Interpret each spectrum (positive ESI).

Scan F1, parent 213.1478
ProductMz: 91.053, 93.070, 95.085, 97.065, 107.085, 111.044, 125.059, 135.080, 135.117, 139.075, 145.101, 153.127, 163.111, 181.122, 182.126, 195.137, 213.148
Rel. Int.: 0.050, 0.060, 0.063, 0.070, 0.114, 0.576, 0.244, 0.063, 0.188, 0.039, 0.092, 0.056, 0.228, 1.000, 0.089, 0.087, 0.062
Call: C12H21O3+; most likely C12H20O3 as [M+H]+. No structure assigned. Retention time: 8.7 min.
Possible structures for C12H20O3 [M+H]+ (probability): 0.06 3-hexylidene-4-methoxy-5-methyloxolan-2-one, CCCCCC=C1C(=O)OC(C)C1OC | 0.04 3-hexan-2-yl-4-(methoxymethyl)-2H-furan-5-one, CCCCC(C)C1=C(COC)C(=O)OC1 | 0.04 5-methoxy-3,4-dimethyl-5-pentylfuran-2-one, CCCCCC1(OC)OC(=O)C(C)=C1C | 0.86 something else
Peak formulas, by exact mass: 213.148: precursor | 195.137: C12H19O2+ (loss of H2O) | 181.122: C11H17O2+ (loss of CH4O) | 163.111: C11H15O+ (loss of CH6O2) | 153.127: C10H17O+ (loss of C2H4O2) | 145.101: C11H13+ (loss of CH8O3) | 135.117: C10H15+ (loss of C2H6O3) | 135.080: C9H11O+ (loss of C3H10O2) | 125.059: C7H9O2+ (loss of C5H12O) | 111.044: C6H7O2+ | 107.085: C8H11+ | 97.065: C6H9O+ | 95.085: C7H11+ | 93.070: C7H9+ | 91.053: C7H7+

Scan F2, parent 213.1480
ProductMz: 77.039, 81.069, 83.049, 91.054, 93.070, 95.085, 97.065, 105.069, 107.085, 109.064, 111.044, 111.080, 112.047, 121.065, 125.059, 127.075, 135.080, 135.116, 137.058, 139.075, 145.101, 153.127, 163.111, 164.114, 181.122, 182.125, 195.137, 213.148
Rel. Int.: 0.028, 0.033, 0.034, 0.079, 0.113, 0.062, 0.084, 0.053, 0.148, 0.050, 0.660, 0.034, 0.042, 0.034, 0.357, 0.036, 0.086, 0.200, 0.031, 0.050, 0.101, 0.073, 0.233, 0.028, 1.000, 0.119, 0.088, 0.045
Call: C12H21O3+; most likely C12H20O3 as [M+H]+. No structure assigned. Retention time: 8.7 min.
Possible structures for C12H20O3 [M+H]+ (probability): 0.06 3-hexylidene-4-methoxy-5-methyloxolan-2-one, CCCCCC=C1C(=O)OC(C)C1OC | 0.04 3-hexan-2-yl-4-(methoxymethyl)-2H-furan-5-one, CCCCC(C)C1=C(COC)C(=O)OC1 | 0.04 5-methoxy-3,4-dimethyl-5-pentylfuran-2-one, CCCCCC1(OC)OC(=O)C(C)=C1C | 0.86 something else
Peak formulas, by exact mass: 213.148: precursor | 195.137: C12H19O2+ (loss of H2O) | 181.122: C11H17O2+ (loss of CH4O) | 163.111: C11H15O+ (loss of CH6O2) | 153.127: C10H17O+ (loss of C2H4O2) | 145.101: C11H13+ (loss of CH8O3) | 139.075: C8H11O2+ (loss of C4H10O) | 135.116: C10H15+ (loss of C2H6O3) | 135.080: C9H11O+ (loss of C3H10O2) | 125.059: C7H9O2+ (loss of C5H12O) | 111.044: C6H7O2+ | 109.064: C7H9O+ | 107.085: C8H11+ | 105.069: C8H9+ | 97.065: C6H9O+ | 95.085: C7H11+ | 93.070: C7H9+ | 91.054: C7H7+

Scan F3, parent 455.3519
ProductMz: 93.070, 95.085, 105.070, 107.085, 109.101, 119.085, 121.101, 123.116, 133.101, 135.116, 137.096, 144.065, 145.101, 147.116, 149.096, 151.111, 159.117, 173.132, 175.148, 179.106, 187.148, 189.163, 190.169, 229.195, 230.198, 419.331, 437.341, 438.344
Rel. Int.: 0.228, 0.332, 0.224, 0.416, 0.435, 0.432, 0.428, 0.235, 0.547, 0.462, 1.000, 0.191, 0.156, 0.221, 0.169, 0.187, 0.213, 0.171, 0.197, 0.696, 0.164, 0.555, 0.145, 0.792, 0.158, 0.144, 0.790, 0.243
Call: Ion formula C30H47O3+; adduct and structure open. Retention time: 8.8 min.
Peak formulas, by exact mass: 437.341: C30H45O2+ (loss of H2O) | 419.331: C30H43O+ (loss of 2 H2O) | 229.195: C17H25+ | 189.163: C14H21+ | 187.148: C14H19+ | 179.106: C11H15O2+ | 175.148: C13H19+ | 173.132: C13H17+ | 159.117: C12H15+ | 151.111: C10H15O+ | 149.096: C10H13O+ | 147.116: C11H15+ | 145.101: C11H13+ | 137.096: C9H13O+ | 135.116: C10H15+ | 133.101: C10H13+ | 123.116: C9H15+ | 121.101: C9H13+ | 119.085: C9H11+ | 109.101: C8H13+ | 107.085: C8H11+ | 105.070: C8H9+ | 95.085: C7H11+ | 93.070: C7H9+

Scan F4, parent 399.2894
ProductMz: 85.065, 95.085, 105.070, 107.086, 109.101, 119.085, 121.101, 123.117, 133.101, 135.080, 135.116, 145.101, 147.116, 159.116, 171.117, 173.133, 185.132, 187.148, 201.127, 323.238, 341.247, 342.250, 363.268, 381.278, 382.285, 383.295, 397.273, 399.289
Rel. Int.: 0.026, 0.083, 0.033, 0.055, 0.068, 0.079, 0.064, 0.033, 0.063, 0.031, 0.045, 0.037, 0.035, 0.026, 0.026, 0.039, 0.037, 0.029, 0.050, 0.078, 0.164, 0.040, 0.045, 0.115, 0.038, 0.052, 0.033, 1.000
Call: Ion formula C26H39O3+; adduct and structure open. Retention time: 8.8 min.
Peak formulas, by exact mass: 399.289: precursor | 381.278: C26H37O2+ (loss of H2O) | 363.268: C26H35O+ (loss of 2 H2O) | 341.247: C23H33O2+ (loss of C3H6O) | 323.238: C23H31O+ (loss of C3H8O2) | 201.127: C14H17O+ | 187.148: C14H19+ | 185.132: C14H17+ | 173.133: C13H17+ | 171.117: C13H15+ | 159.116: C12H15+ | 147.116: C11H15+ | 145.101: C11H13+ | 135.116: C10H15+ | 135.080: C9H11O+ | 133.101: C10H13+ | 123.117: C9H15+ | 121.101: C9H13+ | 119.085: C9H11+ | 109.101: C8H13+ | 107.086: C8H11+ | 105.070: C8H9+ | 95.085: C7H11+ | 85.065: C5H9O+

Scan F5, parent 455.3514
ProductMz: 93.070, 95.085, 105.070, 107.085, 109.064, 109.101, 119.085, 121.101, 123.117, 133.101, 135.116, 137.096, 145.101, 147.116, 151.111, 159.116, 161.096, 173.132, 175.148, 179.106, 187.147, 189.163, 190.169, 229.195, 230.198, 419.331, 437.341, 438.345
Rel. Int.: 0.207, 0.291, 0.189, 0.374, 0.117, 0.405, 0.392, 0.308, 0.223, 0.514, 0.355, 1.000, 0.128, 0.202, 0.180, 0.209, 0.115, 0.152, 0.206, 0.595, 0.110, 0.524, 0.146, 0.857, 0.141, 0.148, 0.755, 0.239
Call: Ion formula C30H47O3+; adduct and structure open. Likely class: Prenol lipids. Retention time: 8.8 min.
Peak formulas, by exact mass: 437.341: C30H45O2+ (loss of H2O) | 419.331: C30H43O+ (loss of 2 H2O) | 229.195: C17H25+ | 189.163: C14H21+ | 187.147: C14H19+ | 179.106: C11H15O2+ | 175.148: C13H19+ | 173.132: C13H17+ | 161.096: C11H13O+ | 159.116: C12H15+ | 151.111: C10H15O+ | 147.116: C11H15+ | 145.101: C11H13+ | 137.096: C9H13O+ | 135.116: C10H15+ | 133.101: C10H13+ | 123.117: C9H15+ | 121.101: C9H13+ | 119.085: C9H11+ | 109.101: C8H13+ | 109.064: C7H9O+ | 107.085: C8H11+ | 105.070: C8H9+ | 95.085: C7H11+ | 93.070: C7H9+

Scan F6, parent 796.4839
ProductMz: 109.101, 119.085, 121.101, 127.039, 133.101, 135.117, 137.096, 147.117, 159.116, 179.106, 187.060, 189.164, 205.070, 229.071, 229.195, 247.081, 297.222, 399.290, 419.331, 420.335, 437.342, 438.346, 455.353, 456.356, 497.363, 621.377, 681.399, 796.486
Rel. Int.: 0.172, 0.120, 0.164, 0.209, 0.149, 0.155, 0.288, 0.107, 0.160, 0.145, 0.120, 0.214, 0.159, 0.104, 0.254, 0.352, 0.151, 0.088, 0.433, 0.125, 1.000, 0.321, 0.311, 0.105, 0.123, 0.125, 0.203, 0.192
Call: C42H70NO13+; most likely C42H66O13 as [M+NH4]+. No structure assigned. Likely class: Prenol lipids. Retention time: 8.9 min.
Peak formulas, by exact mass: 796.486: precursor | 681.399: C40H57O9+ | 621.377: C31H57O12+ | 455.353: C30H47O3+ | 419.331: C30H43O+ | 399.290: C26H39O3+ | 297.222: C21H29O+ | 247.081: C10H15O7+ | 229.195: C17H25+ | 229.071: C10H13O6+ | 205.070: C8H13O6+ | 189.164: C14H21+ | 187.060: C8H11O5+ | 179.106: C11H15O2+ | 159.116: C12H15+ | 147.117: C11H15+ | 137.096: C9H13O+ | 135.117: C10H15+ | 133.101: C10H13+ | 127.039: C6H7O3+ | 121.101: C9H13+ | 119.085: C9H11+ | 109.101: C8H13+

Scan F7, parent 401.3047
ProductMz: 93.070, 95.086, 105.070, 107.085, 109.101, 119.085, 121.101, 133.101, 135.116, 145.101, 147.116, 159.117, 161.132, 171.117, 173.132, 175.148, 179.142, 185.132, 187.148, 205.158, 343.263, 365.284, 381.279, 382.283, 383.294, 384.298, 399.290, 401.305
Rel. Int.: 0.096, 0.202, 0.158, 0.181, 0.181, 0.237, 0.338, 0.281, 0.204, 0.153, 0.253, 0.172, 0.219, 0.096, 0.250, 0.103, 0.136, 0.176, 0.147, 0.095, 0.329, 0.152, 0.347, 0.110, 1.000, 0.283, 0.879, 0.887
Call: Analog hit: 9-acetyl-17-hydroxy-10,14-dimethyl-20-oxahexacyclo[11.9.0.0<2,10>.0<4,9>.0<14, 19>.0<19,21>]docosane | CC(=O)C12CCCCC1CC1C3CC4OC45CC(O)CCC5(C)C3CCC12C | [M+H]+ | delta +14.0157 | +CH2. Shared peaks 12, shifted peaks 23. Ion C26H41O3+, neutral C26H40O3. The scaffold is a hypothesis. Retention time: 8.9 min.
Peak formulas, by exact mass: 401.305: precursor | 383.294: C26H39O2+ (loss of H2O) | 365.284: C26H37O+ (loss of 2 H2O) | 205.158: C14H21O+ | 187.148: C14H19+ | 185.132: C14H17+ | 175.148: C13H19+ | 173.132: C13H17+ | 171.117: C13H15+ | 161.132: C12H17+ | 159.117: C12H15+ | 147.116: C11H15+ | 145.101: C11H13+ | 135.116: C10H15+ | 133.101: C10H13+ | 121.101: C9H13+ | 119.085: C9H11+ | 109.101: C8H13+ | 107.085: C8H11+ | 105.070: C8H9+ | 95.086: C7H11+ | 93.070: C7H9+

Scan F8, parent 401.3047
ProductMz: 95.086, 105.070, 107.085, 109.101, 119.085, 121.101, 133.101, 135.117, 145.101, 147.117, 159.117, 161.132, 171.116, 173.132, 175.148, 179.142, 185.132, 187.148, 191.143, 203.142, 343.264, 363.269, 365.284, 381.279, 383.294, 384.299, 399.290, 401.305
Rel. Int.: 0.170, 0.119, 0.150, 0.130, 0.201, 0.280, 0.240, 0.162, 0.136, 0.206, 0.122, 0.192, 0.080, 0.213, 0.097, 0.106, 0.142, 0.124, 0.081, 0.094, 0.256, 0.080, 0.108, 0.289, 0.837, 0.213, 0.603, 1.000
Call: Ion formula C26H41O3+; adduct and structure open. Retention time: 8.9 min.
Possible structures for C26H40O3 [M+H]+ (probability): 0.16 Inecalcitol, CC(CC#CC(C)(C)O)C1CCC2C(=CC=C3CC(O)CC(O)C3)CCCC21C | 0.09 CC(=O)CC(O)CC(C)C1CCC2C3=CC=C4CC(O)CCC4(C)C3CCC21C | 0.05 CC(CCC(=O)O)C1CCC2C3=CC=C4C(C)(C)C(O)CCC4(C)C3CCC21C | 0.05 CC=C1C(=O)C2C(CCC3(C)C(C(C)CCC(=O)O)CCC23)C2(C)CCCCC12 | 0.03 CC(=O)CC(C)C1CCC2(C)C3C(=O)CC45OCC3(CCC12C)C4CCCC5C (in silico) | 0.62 something else
Peak formulas, by exact mass: 401.305: precursor | 383.294: C26H39O2+ (loss of H2O) | 365.284: C26H37O+ (loss of 2 H2O) | 343.264: C23H35O2+ (loss of C3H6O) | 203.142: C14H19O+ | 191.143: C13H19O+ | 187.148: C14H19+ | 185.132: C14H17+ | 179.142: C12H19O+ | 175.148: C13H19+ | 173.132: C13H17+ | 171.116: C13H15+ | 161.132: C12H17+ | 159.117: C12H15+ | 147.117: C11H15+ | 145.101: C11H13+ | 135.117: C10H15+ | 133.101: C10H13+ | 121.101: C9H13+ | 119.085: C9H11+ | 109.101: C8H13+ | 107.085: C8H11+ | 105.070: C8H9+ | 95.086: C7H11+

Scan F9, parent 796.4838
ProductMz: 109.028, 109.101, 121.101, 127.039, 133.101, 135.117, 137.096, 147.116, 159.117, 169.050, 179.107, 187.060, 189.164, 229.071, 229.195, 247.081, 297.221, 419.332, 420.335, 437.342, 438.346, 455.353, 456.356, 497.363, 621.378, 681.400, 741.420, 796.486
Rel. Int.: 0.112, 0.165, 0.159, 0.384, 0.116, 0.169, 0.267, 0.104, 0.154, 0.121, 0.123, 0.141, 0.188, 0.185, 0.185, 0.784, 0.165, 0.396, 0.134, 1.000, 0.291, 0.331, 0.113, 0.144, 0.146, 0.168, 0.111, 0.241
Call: C42H70NO13+; most likely C42H66O13 as [M+NH4]+. No structure assigned. Likely class: Prenol lipids. Retention time: 8.9 min.
Peak formulas, by exact mass: 796.486: precursor | 681.400: C40H57O9+ | 621.378: C31H57O12+ | 455.353: C30H47O3+ | 419.332: C30H43O+ | 297.221: C21H29O+ | 247.081: C10H15O7+ | 229.195: C17H25+ | 229.071: C10H13O6+ | 189.164: C14H21+ | 187.060: C8H11O5+ | 179.107: C11H15O2+ | 169.050: C8H9O4+ | 159.117: C12H15+ | 147.116: C11H15+ | 137.096: C9H13O+ | 135.117: C10H15+ | 133.101: C10H13+ | 127.039: C6H7O3+ | 121.101: C9H13+ | 109.101: C8H13+ | 109.028: C6H5O2+

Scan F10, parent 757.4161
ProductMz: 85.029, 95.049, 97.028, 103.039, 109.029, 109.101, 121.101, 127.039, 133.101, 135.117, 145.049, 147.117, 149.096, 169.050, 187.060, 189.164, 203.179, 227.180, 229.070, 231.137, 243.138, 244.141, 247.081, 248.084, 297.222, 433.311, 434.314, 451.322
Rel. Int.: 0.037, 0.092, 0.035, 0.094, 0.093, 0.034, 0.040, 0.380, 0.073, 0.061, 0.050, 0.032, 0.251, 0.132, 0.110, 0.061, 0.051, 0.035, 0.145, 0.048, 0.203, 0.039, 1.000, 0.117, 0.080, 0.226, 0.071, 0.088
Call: Ion formula C42H61O12+; adduct and structure open. Retention time: 8.9 min.
Peak formulas, by exact mass: 433.311: C30H41O2+ | 297.222: C21H29O+ | 247.081: C10H15O7+ | 243.138: C16H19O2+ | 231.137: C15H19O2+ | 229.070: C10H13O6+ | 203.179: C15H23+ | 189.164: C14H21+ | 187.060: C8H11O5+ | 169.050: C8H9O4+ | 149.096: C10H13O+ | 145.049: C6H9O4+ | 135.117: C10H15+ | 133.101: C10H13+ | 127.039: C6H7O3+ | 109.029: C6H5O2+ | 103.039: C4H7O3+ | 95.049: C6H7O+

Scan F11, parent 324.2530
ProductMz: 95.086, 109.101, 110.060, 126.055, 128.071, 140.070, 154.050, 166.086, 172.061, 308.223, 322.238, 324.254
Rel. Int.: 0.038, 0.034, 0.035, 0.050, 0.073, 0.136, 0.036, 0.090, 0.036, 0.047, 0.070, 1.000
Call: C19H34NO3+; most likely C19H33NO3 as [M+H]+. No structure assigned. Likely class: Pyrrolidines. Retention time: 8.9 min.
Possible structures for C19H33NO3 [M+H]+ (probability): 0.15 Melophlin O, CCC(C)CCCCCCCCC(O)=C1C(=O)C(C)N(C)C1=O | 0.12 Melophlin N, CC(C)CCCCCCCCCC(O)=C1C(=O)C(C)N(C)C1=O | 0.09 Melophlin C, CCCCCCCC(C)CCCC(O)=C1C(=O)C(C)N(C)C1=O | 0.06 melophlin B, CCCCCCCCC(C)CCC(O)=C1C(=O)C(C)N(C)C1=O | 0.58 something else
Peak formulas, by exact mass: 324.254: precursor | 308.223: C18H30NO3+ (loss of CH4) | 166.086: C9H12NO2+ | 154.050: C7H8NO3+ | 140.070: C7H10NO2+ | 128.071: C6H10NO2+ | 110.060: C6H8NO+ | 109.101: C8H13+ | 95.086: C7H11+

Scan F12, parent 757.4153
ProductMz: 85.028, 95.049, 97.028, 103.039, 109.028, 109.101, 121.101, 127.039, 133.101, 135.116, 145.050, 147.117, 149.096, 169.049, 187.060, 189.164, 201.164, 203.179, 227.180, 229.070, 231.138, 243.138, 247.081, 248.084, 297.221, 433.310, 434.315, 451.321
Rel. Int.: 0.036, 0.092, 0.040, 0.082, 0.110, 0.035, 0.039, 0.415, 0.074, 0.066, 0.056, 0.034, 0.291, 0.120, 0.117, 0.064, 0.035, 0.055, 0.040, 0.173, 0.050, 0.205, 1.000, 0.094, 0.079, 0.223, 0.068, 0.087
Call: Ion formula C42H61O12+; adduct and structure open. Retention time: 8.9 min.
Peak formulas, by exact mass: 433.310: C30H41O2+ | 297.221: C21H29O+ | 247.081: C10H15O7+ | 243.138: C16H19O2+ | 231.138: C15H19O2+ | 229.070: C10H13O6+ | 227.180: C17H23+ | 203.179: C15H23+ | 189.164: C14H21+ | 187.060: C8H11O5+ | 169.049: C8H9O4+ | 149.096: C10H13O+ | 145.050: C6H9O4+ | 135.116: C10H15+ | 133.101: C10H13+ | 127.039: C6H7O3+ | 109.028: C6H5O2+ | 103.039: C4H7O3+ | 97.028: C5H5O2+ | 95.049: C6H7O+

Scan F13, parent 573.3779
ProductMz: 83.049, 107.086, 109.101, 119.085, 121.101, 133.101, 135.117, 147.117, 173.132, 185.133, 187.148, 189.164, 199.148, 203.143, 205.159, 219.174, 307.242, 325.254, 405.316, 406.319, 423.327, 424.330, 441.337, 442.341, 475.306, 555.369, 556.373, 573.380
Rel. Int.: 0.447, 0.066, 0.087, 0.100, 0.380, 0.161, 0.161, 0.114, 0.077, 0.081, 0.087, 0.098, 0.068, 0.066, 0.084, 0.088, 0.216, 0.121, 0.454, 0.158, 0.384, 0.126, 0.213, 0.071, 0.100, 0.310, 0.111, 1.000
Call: C34H53O7+; most likely C34H52O7 as [M+H]+. No structure assigned. Retention time: 9.0 min.
Peak formulas, by exact mass: 573.380: precursor | 555.369: C34H51O6+ (loss of H2O) | 475.306: C28H43O6+ (loss of C6H10O) | 441.337: C29H45O3+ | 405.316: C29H41O+ | 325.254: C23H33O+ | 307.242: C23H31+ | 219.174: C15H23O+ | 205.159: C14H21O+ | 203.143: C14H19O+ | 199.148: C15H19+ | 189.164: C14H21+ | 187.148: C14H19+ | 185.133: C14H17+ | 173.132: C13H17+ | 147.117: C11H15+ | 135.117: C10H15+ | 133.101: C10H13+ | 121.101: C9H13+ | 119.085: C9H11+ | 109.101: C8H13+ | 107.086: C8H11+ | 83.049: C5H7O+

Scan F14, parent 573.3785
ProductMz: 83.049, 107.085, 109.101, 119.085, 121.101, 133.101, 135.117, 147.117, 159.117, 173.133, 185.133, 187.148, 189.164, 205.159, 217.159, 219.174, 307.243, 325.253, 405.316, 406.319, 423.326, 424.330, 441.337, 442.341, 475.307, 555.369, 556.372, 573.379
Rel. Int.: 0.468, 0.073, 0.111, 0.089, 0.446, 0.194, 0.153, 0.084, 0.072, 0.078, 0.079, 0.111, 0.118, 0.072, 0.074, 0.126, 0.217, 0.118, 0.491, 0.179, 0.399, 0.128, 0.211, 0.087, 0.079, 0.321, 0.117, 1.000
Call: C34H53O7+; most likely C34H52O7 as [M+H]+. No structure assigned. Retention time: 9.0 min.
Peak formulas, by exact mass: 573.379: precursor | 555.369: C34H51O6+ (loss of H2O) | 475.307: C28H43O6+ (loss of C6H10O) | 441.337: C29H45O3+ | 423.326: C29H43O2+ | 405.316: C29H41O+ | 325.253: C23H33O+ | 307.243: C23H31+ | 219.174: C15H23O+ | 217.159: C15H21O+ | 205.159: C14H21O+ | 189.164: C14H21+ | 187.148: C14H19+ | 185.133: C14H17+ | 173.133: C13H17+ | 159.117: C12H15+ | 147.117: C11H15+ | 135.117: C10H15+ | 133.101: C10H13+ | 121.101: C9H13+ | 119.085: C9H11+ | 109.101: C8H13+ | 107.085: C8H11+ | 83.049: C5H7O+

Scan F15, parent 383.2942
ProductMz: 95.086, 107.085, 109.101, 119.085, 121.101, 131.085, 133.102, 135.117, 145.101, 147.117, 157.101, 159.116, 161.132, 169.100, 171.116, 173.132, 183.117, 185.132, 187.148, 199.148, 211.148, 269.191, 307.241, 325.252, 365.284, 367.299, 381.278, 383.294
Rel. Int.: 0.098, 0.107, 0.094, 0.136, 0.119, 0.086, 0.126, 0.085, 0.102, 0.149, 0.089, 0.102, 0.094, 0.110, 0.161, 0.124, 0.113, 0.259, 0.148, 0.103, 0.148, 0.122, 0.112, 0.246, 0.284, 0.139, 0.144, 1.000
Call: Ion formula C26H39O2+; adduct and structure open. Retention time: 9.1 min.
Peak formulas, by exact mass: 383.294: precursor | 365.284: C26H37O+ (loss of H2O) | 325.252: C23H33O+ (loss of C3H6O) | 307.241: C23H31+ (loss of C3H8O2) | 269.191: C19H25O+ | 211.148: C16H19+ | 199.148: C15H19+ | 187.148: C14H19+ | 185.132: C14H17+ | 183.117: C14H15+ | 173.132: C13H17+ | 171.116: C13H15+ | 169.100: C13H13+ | 161.132: C12H17+ | 159.116: C12H15+ | 157.101: C12H13+ | 147.117: C11H15+ | 145.101: C11H13+ | 135.117: C10H15+ | 133.102: C10H13+ | 131.085: C10H11+ | 121.101: C9H13+ | 119.085: C9H11+ | 109.101: C8H13+ | 107.085: C8H11+ | 95.086: C7H11+

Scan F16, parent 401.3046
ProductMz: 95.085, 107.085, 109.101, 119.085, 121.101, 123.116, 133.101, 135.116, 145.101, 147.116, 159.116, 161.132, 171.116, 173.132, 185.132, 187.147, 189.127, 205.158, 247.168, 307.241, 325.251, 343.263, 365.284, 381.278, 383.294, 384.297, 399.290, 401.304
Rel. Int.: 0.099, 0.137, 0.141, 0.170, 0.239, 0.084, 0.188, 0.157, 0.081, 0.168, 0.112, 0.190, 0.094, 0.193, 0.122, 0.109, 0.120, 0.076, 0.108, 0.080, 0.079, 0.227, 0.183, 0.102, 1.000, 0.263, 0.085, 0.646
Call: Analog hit: 9-acetyl-17-hydroxy-10,14-dimethyl-20-oxahexacyclo[11.9.0.0<2,10>.0<4,9>.0<14, 19>.0<19,21>]docosane | CC(=O)C12CCCCC1CC1C3CC4OC45CC(O)CCC5(C)C3CCC12C | [M+H]+ | delta +14.0157 | +CH2. 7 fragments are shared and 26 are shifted. So [M+H]+ of C26H40O3. Treat the relationship as a lead only. Retention time: 9.1 min.
Peak formulas, by exact mass: 401.304: precursor | 383.294: C26H39O2+ (loss of H2O) | 365.284: C26H37O+ (loss of 2 H2O) | 325.251: C23H33O+ (loss of C3H8O2) | 307.241: C23H31+ (loss of C3H10O3) | 205.158: C14H21O+ | 189.127: C13H17O+ | 187.147: C14H19+ | 185.132: C14H17+ | 173.132: C13H17+ | 171.116: C13H15+ | 161.132: C12H17+ | 159.116: C12H15+ | 147.116: C11H15+ | 145.101: C11H13+ | 135.116: C10H15+ | 133.101: C10H13+ | 123.116: C9H15+ | 121.101: C9H13+ | 119.085: C9H11+ | 109.101: C8H13+ | 107.085: C8H11+ | 95.085: C7H11+

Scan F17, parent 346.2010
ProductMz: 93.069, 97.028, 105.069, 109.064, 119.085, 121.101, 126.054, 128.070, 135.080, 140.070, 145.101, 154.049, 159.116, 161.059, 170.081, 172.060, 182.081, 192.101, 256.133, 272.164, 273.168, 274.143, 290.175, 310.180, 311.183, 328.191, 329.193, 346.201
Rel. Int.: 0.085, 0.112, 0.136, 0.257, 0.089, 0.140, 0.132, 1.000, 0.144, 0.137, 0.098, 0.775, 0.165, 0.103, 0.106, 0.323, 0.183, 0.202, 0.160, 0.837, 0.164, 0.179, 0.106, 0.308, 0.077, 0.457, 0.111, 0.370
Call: Ion formula C20H28NO4+; adduct and structure open. Retention time: 9.1 min.
Peak formulas, by exact mass: 346.201: precursor | 328.191: C20H26NO3+ (loss of H2O) | 310.180: C20H24NO2+ (loss of 2 H2O) | 290.175: C17H24NO3+ (loss of C3H4O) | 274.143: C16H20NO3+ (loss of C4H8O) | 272.164: C17H22NO2+ (loss of C3H6O2) | 256.133: C16H18NO2+ (loss of C4H10O2) | 192.101: C11H14NO2+ | 182.081: C9H12NO3+ | 172.060: C7H10NO4+ | 170.081: C8H12NO3+ | 161.059: C10H9O2+ | 159.116: C12H15+ | 154.049: C7H8NO3+ | 145.101: C11H13+ | 140.070: C7H10NO2+ | 135.080: C9H11O+ | 128.070: C6H10NO2+ | 121.101: C9H13+ | 119.085: C9H11+ | 109.064: C7H9O+ | 105.069: C8H9+ | 97.028: C5H5O2+ | 93.069: C7H9+

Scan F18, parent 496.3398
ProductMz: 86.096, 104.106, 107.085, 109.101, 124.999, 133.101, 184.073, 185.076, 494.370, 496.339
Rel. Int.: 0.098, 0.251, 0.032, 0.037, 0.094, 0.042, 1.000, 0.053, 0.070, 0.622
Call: lysophosphatidylcholine; LPC 16:0; C24H50NO7P; [M+H]+. Retention time: 9.1 min.
Peak formulas, by exact mass: 496.339: precursor | 184.073: C5H15NO4P+ | 133.101: C10H13+ | 124.999: C2H6O4P+ | 104.106: C5H14NO+ | 86.096: C5H12N+

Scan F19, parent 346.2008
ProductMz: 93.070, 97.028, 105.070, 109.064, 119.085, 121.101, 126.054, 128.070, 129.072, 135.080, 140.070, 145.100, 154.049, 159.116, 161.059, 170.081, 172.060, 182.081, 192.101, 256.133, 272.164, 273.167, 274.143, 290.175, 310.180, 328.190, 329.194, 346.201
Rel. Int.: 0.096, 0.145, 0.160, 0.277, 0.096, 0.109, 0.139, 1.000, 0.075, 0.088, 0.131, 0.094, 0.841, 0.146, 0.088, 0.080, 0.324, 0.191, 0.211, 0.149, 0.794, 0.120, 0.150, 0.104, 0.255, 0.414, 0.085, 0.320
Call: Ion formula C20H28NO4+; adduct and structure open. Retention time: 9.1 min.
Peak formulas, by exact mass: 346.201: precursor | 328.190: C20H26NO3+ (loss of H2O) | 310.180: C20H24NO2+ (loss of 2 H2O) | 290.175: C17H24NO3+ (loss of C3H4O) | 274.143: C16H20NO3+ (loss of C4H8O) | 272.164: C17H22NO2+ (loss of C3H6O2) | 256.133: C16H18NO2+ (loss of C4H10O2) | 192.101: C11H14NO2+ | 182.081: C9H12NO3+ | 172.060: C7H10NO4+ | 170.081: C8H12NO3+ | 161.059: C10H9O2+ | 159.116: C12H15+ | 154.049: C7H8NO3+ | 145.100: C11H13+ | 140.070: C7H10NO2+ | 135.080: C9H11O+ | 128.070: C6H10NO2+ | 121.101: C9H13+ | 119.085: C9H11+ | 109.064: C7H9O+ | 105.070: C8H9+ | 97.028: C5H5O2+ | 93.070: C7H9+

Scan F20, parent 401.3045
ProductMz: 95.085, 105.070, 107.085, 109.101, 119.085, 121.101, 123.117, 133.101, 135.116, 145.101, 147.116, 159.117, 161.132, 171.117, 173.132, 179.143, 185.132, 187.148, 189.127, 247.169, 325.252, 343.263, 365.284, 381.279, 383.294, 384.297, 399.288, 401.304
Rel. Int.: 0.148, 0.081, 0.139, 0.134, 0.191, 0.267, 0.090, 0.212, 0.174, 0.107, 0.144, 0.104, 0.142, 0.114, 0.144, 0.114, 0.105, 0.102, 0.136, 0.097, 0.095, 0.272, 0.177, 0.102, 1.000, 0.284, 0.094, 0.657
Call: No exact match. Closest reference: 9-acetyl-17-hydroxy-10,14-dimethyl-20-oxahexacyclo[11.9.0.0<2,10>.0<4,9>.0<14, 19>.0<19,21>]docosane, CC(=O)C12CCCCC1CC1C3CC4OC45CC(O)CCC5(C)C3CCC12C ([M+H]+ 387.2894), shifted by +14.0157 (+CH2). 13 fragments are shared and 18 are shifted. Ion C26H41O3+, neutral C26H40O3. The link is tentative. Retention time: 9.1 min.
Peak formulas, by exact mass: 401.304: precursor | 383.294: C26H39O2+ (loss of H2O) | 365.284: C26H37O+ (loss of 2 H2O) | 325.252: C23H33O+ (loss of C3H8O2) | 189.127: C13H17O+ | 187.148: C14H19+ | 185.132: C14H17+ | 173.132: C13H17+ | 171.117: C13H15+ | 161.132: C12H17+ | 159.117: C12H15+ | 147.116: C11H15+ | 145.101: C11H13+ | 135.116: C10H15+ | 133.101: C10H13+ | 123.117: C9H15+ | 121.101: C9H13+ | 119.085: C9H11+ | 109.101: C8H13+ | 107.085: C8H11+ | 105.070: C8H9+ | 95.085: C7H11+

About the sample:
Organism: Melophlus (sponge)
Preparation in this study: Freeze-dried sponge tissue extracted in dichloromethane-methanol 1:1, resuspended in methanol; C18 reversed-phase UPLC, Bruker ImpactII Qq-TOF, positive ESI, data-dependent MS/MS.
Run details: extract: dichloromethane-methanol (1:1); setting: Guam; method: C18 reversed phase, positive ESI, Bruker ImpactII Qq-TOF; material: frozen sponge tissue
Study: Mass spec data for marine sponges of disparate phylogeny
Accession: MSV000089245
